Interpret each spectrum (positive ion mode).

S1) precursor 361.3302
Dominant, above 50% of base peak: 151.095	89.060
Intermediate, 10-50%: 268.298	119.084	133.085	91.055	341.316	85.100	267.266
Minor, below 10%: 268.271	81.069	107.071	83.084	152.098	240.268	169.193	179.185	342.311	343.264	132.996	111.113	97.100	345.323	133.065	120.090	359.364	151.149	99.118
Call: Ion C21H45O4+, likely [M+H]+ of C21H44O4; structure open. Confidence 0.93. Elutes at 7.7 min.
Peaks: 81.069 C6H9+; 83.084 C6H11+; 85.100 C6H13+; 97.100 C7H13+; 107.071 C4H11O3+; 119.084 C9H11+; 151.095 C6H15O4+; 169.193 C12H25+ loss of C9H20O4; 267.266 C18H35O+ loss of C3H10O3
Possible structures for C21H44O4 [M+H]+ (probability): 2-[2-(2-pentadecoxyethoxy)ethoxy]ethanol, CCCCCCCCCCCCCCCOCCOCCOCCO (43%); none of these (57%)

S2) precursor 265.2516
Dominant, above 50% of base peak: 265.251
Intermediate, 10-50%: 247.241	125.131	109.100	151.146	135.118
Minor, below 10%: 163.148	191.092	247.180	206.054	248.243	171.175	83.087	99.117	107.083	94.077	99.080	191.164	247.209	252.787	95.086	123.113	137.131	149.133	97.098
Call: Ion formula C18H33O+; adduct and structure open. Confidence 0.99. Elutes at 7.7 min.
Peaks: 99.080 C6H11O+ loss of C12H22; 99.117 C7H15+ loss of C11H18O; 109.100 C8H13+ loss of C10H20O; 125.131 C9H17+ loss of C9H16O; 137.131 C10H17+ loss of C8H16O; 151.146 C11H19+ loss of C7H14O; 163.148 C12H19+ loss of C6H14O; 171.175 C11H23O+ loss of C7H10; 247.241 C18H31+ loss of H2O; 265.251 C18H33O+ (precursor)

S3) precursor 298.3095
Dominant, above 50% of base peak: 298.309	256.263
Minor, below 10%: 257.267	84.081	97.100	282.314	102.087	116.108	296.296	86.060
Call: Ion C19H40NO+, likely [M+H]+ of C19H39NO; structure open. Confidence 0.88. Elutes at 7.9 min.
Peaks: 256.263 C16H34NO+ loss of C3H6; 298.309 C19H40NO+ (precursor)

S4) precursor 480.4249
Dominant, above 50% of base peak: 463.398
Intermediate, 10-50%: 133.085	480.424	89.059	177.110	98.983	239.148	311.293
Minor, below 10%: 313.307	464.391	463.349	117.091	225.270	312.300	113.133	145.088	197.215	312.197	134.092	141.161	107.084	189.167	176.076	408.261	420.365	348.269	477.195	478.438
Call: Ion formula C26H58NO6+; adduct and structure open. This ion alone may not settle the call. Confidence 0.92. Elutes at 7.9 min.
Peaks: 107.084 C8H11+; 113.133 C8H17+; 117.091 C6H13O2+; 239.148 C10H23O6+; 420.365 C23H50NO5+ loss of C3H8O; 463.398 C26H55O6+ loss of NH3; 464.391 C25H54NO6+ loss of CH4; 480.424 C26H58NO6+ (precursor)

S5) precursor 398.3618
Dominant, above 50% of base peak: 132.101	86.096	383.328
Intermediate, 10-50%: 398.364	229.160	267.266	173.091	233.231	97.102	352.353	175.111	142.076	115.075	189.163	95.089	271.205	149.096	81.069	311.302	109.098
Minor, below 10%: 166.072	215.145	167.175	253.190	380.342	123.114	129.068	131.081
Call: Ion formula C24H48NO3+; adduct and structure open. Likely class: Carboxylic acids and derivatives. Confidence 0.98. Elutes at 8.0 min.
Peaks: 81.069 C6H9+; 86.096 C5H12N+; 97.102 C7H13+; 115.075 C6H11O2+; 129.068 C10H9+; 132.101 C6H14NO2+; 149.096 C10H13O+; 175.111 C12H15O+; 189.163 C14H21+; 267.266 C18H35O+ loss of C6H13NO2; 352.353 C23H46NO+ loss of CH2O2; 398.364 C24H48NO3+ (precursor)
Possible structures for C24H47NO3 [M+H]+ (probability): 3-methyl-2-(octadecanoylamino)pentanoic acid, CCCCCCCCCCCCCCCCCC(=O)NC(C(=O)O)C(C)CC (19%); 4-methyl-2-(octadecanoylamino)pentanoic acid, CCCCCCCCCCCCCCCCCC(=O)NC(CC(C)C)C(=O)O (6%); 2-(octadecanoylamino)hexanoic acid, CCCCCCCCCCCCCCCCCC(=O)NC(CCCC)C(=O)O (5%); none of these (70%)

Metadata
Species: Homo sapiens
Acquired on: maXis impact HD
Study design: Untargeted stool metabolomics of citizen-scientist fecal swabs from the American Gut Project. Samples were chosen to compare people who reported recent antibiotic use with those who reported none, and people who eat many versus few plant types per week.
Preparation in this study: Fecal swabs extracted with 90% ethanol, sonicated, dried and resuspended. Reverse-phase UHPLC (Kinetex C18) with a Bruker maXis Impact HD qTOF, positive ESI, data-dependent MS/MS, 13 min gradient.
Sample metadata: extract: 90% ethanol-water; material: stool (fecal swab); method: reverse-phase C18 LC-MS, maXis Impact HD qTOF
Data set: American Gut Phase 1 - Metabolomics
